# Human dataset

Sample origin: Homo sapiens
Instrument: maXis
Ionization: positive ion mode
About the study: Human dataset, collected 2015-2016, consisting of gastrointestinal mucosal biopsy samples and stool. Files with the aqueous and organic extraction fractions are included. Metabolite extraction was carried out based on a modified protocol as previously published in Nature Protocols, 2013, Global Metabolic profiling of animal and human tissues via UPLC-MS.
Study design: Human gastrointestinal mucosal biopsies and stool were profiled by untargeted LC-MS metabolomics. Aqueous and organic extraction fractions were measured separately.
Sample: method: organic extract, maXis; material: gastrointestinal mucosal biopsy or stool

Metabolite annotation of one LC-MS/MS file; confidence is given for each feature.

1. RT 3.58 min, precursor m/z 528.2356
99.055|209 <C4H7N2O+>
127.049|67 <C5H7N2O2+>
130.050|150 <C5H8NO3+>
131.043|89
145.060|999 <C5H9N2O3+>
146.062|54
153.065|158 <C7H9N2O2+>
166.033|40 <C8H8NOS+>
181.062|97
193.028|41
199.071|263 <C8H11N2O4+>
222.094|63 <C12H16NOS+>
237.130|41 <C14H21OS+>
256.092|131 <C10H14N3O5+>
263.145|94 <C16H23OS+>
274.101|185
278.157|40
364.157|64 <C19H26NO4S+>
Result: Likely formula C24H37N3O8S ([M+H]+, ion C24H38N3O8S+). Likely class: Carboxylic acids and derivatives. Confidence 0.93.
Structure candidates for C24H37N3O8S [M+H]+, most likely first: CC(C)(C)c1cc(S(=O)CC(NC(=O)CCC(N)C(=O)O)C(=O)NCC(=O)O)cc(C(C)(C)C)c1O (in silico): 21%; other: 79%

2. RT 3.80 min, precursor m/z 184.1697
96.081|71 <C6H10N+ (loss of C5H12O)>
96.101|17
97.064|34 <C6H9O+ (loss of C5H13N)>
97.089|18
98.095|25
104.078|20
105.043|18
114.091|399 <C6H12NO+ (loss of C5H10)>
114.971|19
115.094|54
119.014|17
128.106|17 <C7H14NO+ (loss of C4H8)>
133.124|20
140.114|23
156.171|19
166.060|22
166.160|51
184.170|999 <C11H22NO+ (precursor)>
Result: Likely formula C11H21NO ([M+H]+, ion C11H22NO+). Confidence 0.91.

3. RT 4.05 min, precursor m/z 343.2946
104.962|57
109.101|76 <C8H13+>
122.015|62
125.095|55 <C8H13O+>
149.094|110
165.165|62
175.128|68
183.178|139
185.091|58
201.080|66
227.101|60
240.232|999 <C15H30NO+>
241.234|130
256.937|63
272.091|62
280.097|57
307.863|60
311.203|55
Result: Composition C19H39N2O3+; not identified further. Confidence 0.99.

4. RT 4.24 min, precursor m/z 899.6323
321.253|36
339.268|129 <C24H35O+>
340.269|39
414.299|999 <C26H40NO3+>
415.302|316
416.304|45
432.309|215 <C26H42NO4+>
433.312|44
450.321|177 <C26H44NO5+>
451.172|212
451.322|67
452.175|67
Result: Composition C52H87N2O10+; not identified further. Confidence 1.00.
Structure candidates for C26H43NO5 [2M+H]+, most likely first: Glycoursodeoxycholic acid, CC(CCC(=O)NCC(=O)O)C1CCC2C3C(O)CC4CC(O)CCC4(C)C3CCC12C: 30%; glycodeoxycholic acid, CC(CCC(=O)NCC(=O)O)C1CCC2C3CCC4CC(O)CCC4(C)C3CC(O)C12C: 6%; Glycohyodeoxycholic acid, CC(CCC(=O)NCC(=O)O)C1CCC2C3CC(O)C4CC(O)CCC4(C)C3CCC12C: 5%; other: 59%

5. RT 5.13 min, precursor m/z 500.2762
105.070|391 <C8H9+>
107.084|190 <C8H11+>
109.101|238 <C8H13+>
117.070|286 <C9H9+>
119.086|382 <C9H11+>
129.055|316 <C6H9O3+>
131.084|399
133.098|258
135.116|166 <C10H15+>
143.083|227
145.101|398 <C11H13+>
147.118|183
159.116|209 <C12H15+>
171.114|197
201.162|182 <C15H21+>
328.263|217 <C22H34NO+>
359.256|999 <C23H35O3+>
360.261|223
Result: Composition C25H43NO7P+; not identified further. Likely class: Glycerophospholipids. Confidence 1.00.

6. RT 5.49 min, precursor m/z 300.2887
109.102|108
110.092|112
119.084|95 <C9H11+>
166.065|121
169.045|75
173.014|79
184.071|89
213.130|80
220.087|75
252.267|659 <C17H34N+ (loss of CH4O2)>
253.270|132
253.315|90
264.269|388 <C18H34N+ (loss of 2 H2O)>
265.273|205
282.207|75
282.277|999 <C18H36NO+ (loss of H2O)>
283.281|327
284.279|88
Result: Composition C18H38NO2+; not identified further. Confidence 1.00.

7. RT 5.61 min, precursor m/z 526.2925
105.069|152 <C8H9+>
117.070|76 <C9H9+>
119.085|121 <C9H11+>
129.069|80 <C10H9+>
131.085|133 <C10H11+>
133.100|79 <C10H13+>
135.116|82 <C10H15+>
143.085|69 <C11H11+>
145.100|78 <C11H13+>
157.101|96 <C12H13+>
161.133|89 <C12H17+>
173.130|79
184.073|94
216.068|71
385.274|999 <C25H37O3+>
386.276|256
387.282|101
508.241|69
Result: Composition C27H45NO7P+; not identified further. Confidence 0.98.

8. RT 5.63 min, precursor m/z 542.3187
91.052|62
104.106|173
124.999|74
146.982|79 <C2H5NaO4P+>
184.073|999
185.080|60 <C9H13O4+>
232.059|40
319.253|49
337.271|105
338.272|57
439.229|69
473.201|53
483.151|44
483.247|695 <C23H41NaO7P+ (loss of C3H9N)>
484.251|154
485.258|66
504.343|42
542.321|123 <C26H50NNaO7P+ (precursor)>
Result: Composition C26H50NNaO7P+; not identified further. Confidence 0.97.

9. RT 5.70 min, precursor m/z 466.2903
98.988|59
111.114|97
125.095|104
128.985|63
130.084|75
133.062|58
136.929|59
149.135|73
155.009|94 <C3H8O5P+>
173.023|64
176.927|66
177.016|58 <C2H10O7P+>
198.053|59 <C5H13NO5P+>
213.037|78
251.233|82
294.279|137 <C19H36NO+>
325.274|999 <C20H37O3+>
326.276|318
Result: [M+H]+ of LPE 17:1, C22H44NO7P (rule-based lipid annotation).

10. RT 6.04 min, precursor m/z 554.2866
93.069|47 <C7H9+>
103.038|44
105.070|130 <C8H9+>
117.069|105 <C9H9+>
119.086|64 <C9H11+>
129.070|48 <C10H9+>
131.084|163 <C10H11+>
143.085|43 <C11H11+>
145.100|68 <C11H13+>
147.119|65
157.048|52 <C7H9O4+>
157.102|57
159.115|71
173.131|42 <C13H17+>
354.278|59 <C24H36NO+>
413.268|999 <C26H37O4+>
414.270|229
415.275|57
Result: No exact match. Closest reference: LPE 22:6 ([M+H]+ 526.2928), shifted by +27.9949 (+CO). Formula C28H44NO8P, [M+H]+. The formula is firmer than the structure.

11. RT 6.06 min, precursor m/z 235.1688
107.047|38
123.045|43 <C7H7O2+>
130.064|36
135.080|62 <C9H11O+>
149.059|44 <C9H9O2+ (loss of C6H14)>
154.902|32
163.075|139 <C10H11O2+ (loss of C5H12)>
177.051|31
177.092|37
179.106|963 <C11H15O2+ (loss of C4H8)>
180.110|233
181.113|48
205.122|54 <C13H17O2+ (loss of C2H6)>
207.116|32
219.139|96 <C14H19O2+ (loss of CH4)>
219.177|35
220.136|40
235.169|999 <C15H23O2+ (precursor)>
Result: Likely formula C15H22O2 ([M+H]+, ion C15H23O2+). Confidence 0.93.

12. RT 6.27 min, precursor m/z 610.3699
104.111|45
124.999|101 <C2H6O4P+>
173.082|66
184.073|999
185.077|118
202.158|44 <C14H20N+>
280.900|43
302.111|43
313.275|42
325.294|41
327.290|55 <C20H39O3+>
343.146|50
372.655|41
415.120|50
449.324|41 <C27H45O5+>
466.926|46
522.365|52
610.369|57 <C29H57NO10P+ (precursor)>
Result: Likely formula C29H56NO10P ([M+H]+, ion C29H57NO10P+). Confidence 0.98.

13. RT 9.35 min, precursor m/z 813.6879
146.983|62 <C4H4O4P+>
184.075|999
185.079|36
627.464|55
628.467|42 <C35H67NO6P+>
629.479|130
629.550|31
630.481|58
751.458|59
752.460|33
753.472|105
754.477|53
810.594|33
811.536|33
Result: Lipid SM 42:2;O2 (C47H93N2O6P, [M+H]+); chains and positions are not fixed. Confidence 0.90.

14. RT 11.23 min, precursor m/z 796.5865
146.982|179
184.073|999
185.076|41
264.271|39
265.268|30
361.273|97 <C23H37O3+>
591.536|49
613.510|66
655.565|46 <C43H75O4+>
656.567|35
737.504|62
796.582|116 <C45H83NO8P+ (precursor)>
Result: Tentative composition C45H83NO8P+.

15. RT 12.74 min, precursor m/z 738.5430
109.100|62 <C8H13+>
133.101|71 <C10H13+>
135.116|101 <C10H15+>
143.091|68
163.147|66 <C12H19+>
184.074|999
203.179|188 <C15H23+>
265.254|84
269.224|62 <C20H29+>
280.299|191 <C19H38N+>
293.283|115 <C20H37O+>
294.284|63
361.273|929 <C23H37O3+>
362.276|168
363.279|74
378.280|228 <C26H36NO+>
597.525|116 <C40H69O3+>
601.516|239 <C39H69O4+>
Result: Composition C42H77NO7P+; not identified further. Confidence 1.00.
